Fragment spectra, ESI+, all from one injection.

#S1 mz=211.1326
mz: 71.0492, int: 7 = C4H7O+
mz: 95.0490, int: 18 = C6H7O+
mz: 95.0855, int: 9 = C7H11+
mz: 99.0440, int: 48 = C5H7O2+
mz: 105.0334, int: 48 = C7H5O+
mz: 109.0648, int: 14 = C7H9O+
mz: 109.1011, int: 7 = C8H13+
mz: 135.0804, int: 9 = C9H11O+ (C3H8O2 lost)
mz: 149.0596, int: 100 = C9H9O2+ (C3H10O lost)
mz: 150.0628, int: 8
mz: 151.1117, int: 10 = C10H15O+ (C2H4O2 lost)
mz: 153.0908, int: 10 = C9H13O2+ (C3H6O lost)
mz: 169.1221, int: 19 = C10H17O2+ (C2H2O lost)
mz: 193.1217, int: 9 = C12H17O2+ (H2O lost)
Composition C12H19O3+; not identified further. Eluted at 1.9 min.

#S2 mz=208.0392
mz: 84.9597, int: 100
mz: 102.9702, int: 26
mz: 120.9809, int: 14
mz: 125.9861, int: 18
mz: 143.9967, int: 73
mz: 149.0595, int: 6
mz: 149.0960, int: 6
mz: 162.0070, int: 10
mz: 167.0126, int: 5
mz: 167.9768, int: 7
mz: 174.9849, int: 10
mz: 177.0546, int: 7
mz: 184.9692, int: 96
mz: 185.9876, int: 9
No annotation. Eluted at 2.0 min.

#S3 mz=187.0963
mz: 81.0698, int: 54 = C6H9+
mz: 88.0215, int: 50
mz: 95.0854, int: 30 = C7H11+ (C2H4O4 lost)
mz: 119.9750, int: 18
mz: 123.0803, int: 100 = C8H11O+ (CH2O2 + H2O lost)
mz: 123.1168, int: 23
mz: 127.0752, int: 22 = C7H11O2+ (C2H4O2 lost)
mz: 141.0909, int: 45 = C8H13O2+ (CH2O2 lost)
mz: 151.0752, int: 39 = C9H11O2+ (2 H2O lost)
mz: 154.0579, int: 34
mz: 163.9399, int: 21
mz: 169.0858, int: 29 = C9H13O3+ (H2O lost)
mz: 181.9507, int: 18
mz: 187.0975, int: 32 = C9H15O4+ precursor
C9H15O4+; most likely C9H14O4 as [M+H]+. No structure assigned. Eluted at 1.8 min.

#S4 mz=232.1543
mz: 95.0854, int: 59 = C7H11+
mz: 114.0917, int: 32 = C6H12NO+
mz: 140.1071, int: 100 = C8H14NO+ (C3H8O3 lost)
mz: 167.9507, int: 66
mz: 168.1021, int: 41 = C9H14NO2+ (C2H8O2 lost)
mz: 170.1169, int: 33 = C9H16NO2+ (C2H6O2 lost)
mz: 174.1276, int: 40
mz: 175.0966, int: 43 = C8H15O4+ (C3H7N lost)
mz: 195.1129, int: 90
mz: 208.9546, int: 30
mz: 213.1240, int: 79
mz: 214.1076, int: 28
mz: 215.9781, int: 27
mz: 232.1542, int: 28 = C11H22NO4+ precursor
Composition C11H22NO4+; not identified further. Eluted at 2.1 min.

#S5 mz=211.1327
mz: 71.0492, int: 13 = C4H7O+
mz: 93.0698, int: 13 = C7H9+
mz: 95.0490, int: 24 = C6H7O+
mz: 99.0440, int: 100 = C5H7O2+
mz: 105.0334, int: 43 = C7H5O+
mz: 109.0648, int: 27 = C7H9O+
mz: 133.1011, int: 15 = C10H13+ (C2H6O3 lost)
mz: 135.0804, int: 43 = C9H11O+ (C3H8O2 lost)
mz: 149.0596, int: 93 = C9H9O2+ (C3H10O lost)
mz: 151.1116, int: 19 = C10H15O+ (C2H4O2 lost)
mz: 153.0908, int: 15 = C9H13O2+ (C3H6O lost)
mz: 169.1221, int: 36 = C10H17O2+ (C2H2O lost)
mz: 175.1115, int: 12 = C12H15O+ (2 H2O lost)
mz: 193.1221, int: 16 = C12H17O2+ (H2O lost)
Composition C12H19O3+; not identified further. Eluted at 2.3 min.

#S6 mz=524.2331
mz: 97.0285, int: 4 = C5H5O2+
mz: 115.0388, int: 10 = C5H7O3+
mz: 133.0494, int: 7 = C5H9O4+
mz: 153.0545, int: 11 = C8H9O3+
mz: 185.0807, int: 100 = C9H13O4+
mz: 186.0843, int: 11
mz: 194.0574, int: 6
mz: 197.0806, int: 7 = C10H13O4+
mz: 209.0808, int: 17 = C11H13O4+
mz: 227.0910, int: 18 = C11H15O5+
mz: 251.0921, int: 4 = C13H15O5+
mz: 263.0910, int: 4 = C14H15O5+
mz: 281.1013, int: 12 = C14H17O6+
mz: 289.0661, int: 4
C22H38NO13+; most likely C22H34O13 as [M+NH4]+. No structure assigned. Eluted at 2.3 min.

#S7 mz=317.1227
mz: 102.0913, int: 79
mz: 149.0596, int: 30 = C9H9O2+
mz: 150.0629, int: 33
mz: 167.0701, int: 27 = C9H11O3+
mz: 182.0572, int: 23 = C9H10O4+•
mz: 185.0807, int: 35 = C9H13O4+
mz: 194.0572, int: 100 = C10H10O4+•
mz: 197.0806, int: 77 = C10H13O4+
mz: 209.0806, int: 82 = C11H13O4+
mz: 227.0913, int: 21 = C11H15O5+ (C3H6O3 lost)
mz: 251.0910, int: 24 = C13H15O5+ (CH6O3 lost)
mz: 263.0911, int: 48 = C14H15O5+ (3 H2O lost)
mz: 281.1015, int: 33 = C14H17O6+ (2 H2O lost)
mz: 317.1207, int: 41 = C14H21O8+ precursor
C14H21O8+; most likely C14H20O8 as [M+H]+. No structure assigned. Eluted at 2.3 min.

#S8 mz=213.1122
mz: 88.0756, int: 16
mz: 107.0490, int: 33 = C7H7O+
mz: 114.0913, int: 19
mz: 131.9297, int: 15
mz: 135.0804, int: 16 = C9H11O+ (C2H6O3 lost)
mz: 149.9403, int: 58
mz: 153.0908, int: 11 = C9H13O2+ (C2H4O2 lost)
mz: 163.0751, int: 36 = C10H11O2+ (CH6O2 lost)
mz: 167.0701, int: 100 = C9H11O3+ (C2H6O lost)
mz: 167.9508, int: 7
mz: 172.9564, int: 8
mz: 177.0910, int: 7 = C11H13O2+ (2 H2O lost)
mz: 195.1014, int: 35 = C11H15O3+ (H2O lost)
mz: 213.1104, int: 13 = C11H17O4+ precursor
C11H17O4+; most likely C11H16O4 as [M+H]+. No structure assigned. Eluted at 2.2 min.

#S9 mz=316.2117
mz: 62.0602, int: 6 = C2H8NO+
mz: 81.0698, int: 4 = C6H9+
mz: 84.0808, int: 2
mz: 102.0913, int: 100 = C5H12NO+
mz: 103.0946, int: 3
mz: 115.0388, int: 3
mz: 123.1168, int: 22 = C9H15+
mz: 124.1201, int: 1
mz: 128.1068, int: 4
mz: 133.0495, int: 2
mz: 149.0596, int: 5 = C9H9O2+
mz: 150.0630, int: 4
mz: 184.1698, int: 2
mz: 316.2115, int: 66 = C16H30NO5+ precursor
C16H30NO5+; most likely C16H29NO5 as [M+H]+. No structure assigned. Eluted at 2.1 min.
Candidates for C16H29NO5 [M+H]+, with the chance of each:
- COC(=O)CCC(=O)OCCN1C(C)(C)CC(O)CC1(C)C (0.11)
- CC1(C)CC(OC(=O)CCCC(=O)O)CC(C)(C)N1CCO (in silico) (0.03)
- COC(=O)CCC(=O)OC1CC(C)(C)N(CCO)C(C)(C)C1 (in silico) (0.03)
- none of these (0.83)

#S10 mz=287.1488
mz: 69.0336, int: 7 = C4H5O+
mz: 81.0699, int: 4 = C6H9+
mz: 97.0049, int: 8
mz: 99.0805, int: 4 = C6H11O+
mz: 111.0205, int: 2
mz: 113.0597, int: 100 = C6H9O2+
mz: 114.0629, int: 4
mz: 135.0206, int: 2
mz: 177.0674, int: 42
mz: 178.0711, int: 2
mz: 185.0814, int: 2
mz: 209.1174, int: 2
mz: 251.1285, int: 1
mz: 287.1473, int: 3 = C14H23O6+ precursor
Composition C14H23O6+; not identified further. Another ion of the same compound would help confirm this. Eluted at 2.2 min.

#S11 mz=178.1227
mz: 55.0181, int: 6 = C3H3O+
mz: 58.0654, int: 12 = C3H8N+
mz: 73.0284, int: 5
mz: 84.0150, int: 6
mz: 88.0216, int: 4
mz: 91.0542, int: 6 = C7H7+ (C4H9NO lost)
mz: 93.0202, int: 4 = C5H3NO+•
mz: 119.0491, int: 33 = C8H7O+ (C3H9N lost)
mz: 133.0648, int: 4 = C9H9O+ (C2H7N lost)
mz: 147.0439, int: 21
mz: 149.0121, int: 4
mz: 155.9748, int: 8
mz: 161.0596, int: 11
mz: 178.1225, int: 100 = C11H16NO+ precursor
Composition C11H16NO+; not identified further. Eluted at 2.0 min.
Candidates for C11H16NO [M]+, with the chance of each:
- trimethyl(phenacyl)azanium, C[N+](C)(C)CC(=O)c1ccccc1 (0.33)
- none of these (0.67)

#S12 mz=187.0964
mz: 79.0542, int: 7 = C6H7+
mz: 81.0699, int: 23 = C6H9+
mz: 88.0215, int: 9
mz: 95.0855, int: 24 = C7H11+ (C2H4O4 lost)
mz: 105.0699, int: 8 = C8H9+ (CH6O4 lost)
mz: 123.0804, int: 100 = C8H11O+ (CH2O2 + H2O lost)
mz: 123.1166, int: 5
mz: 124.0838, int: 6
mz: 141.0910, int: 18 = C8H13O2+ (CH2O2 lost)
mz: 151.0753, int: 44 = C9H11O2+ (2 H2O lost)
mz: 154.0579, int: 6
mz: 169.0858, int: 22 = C9H13O3+ (H2O lost)
mz: 181.9505, int: 4
mz: 187.0970, int: 15 = C9H15O4+ precursor
Composition C9H15O4+; not identified further. Eluted at 2.1 min.

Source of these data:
Acquired on: Q Exactive
Study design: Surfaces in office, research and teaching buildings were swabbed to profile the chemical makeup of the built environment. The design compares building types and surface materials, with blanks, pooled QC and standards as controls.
Method: C18 positive ESI Q Exactive Plus
Run type: pooled QC
Project: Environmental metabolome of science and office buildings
Keywords: built environment
Accession: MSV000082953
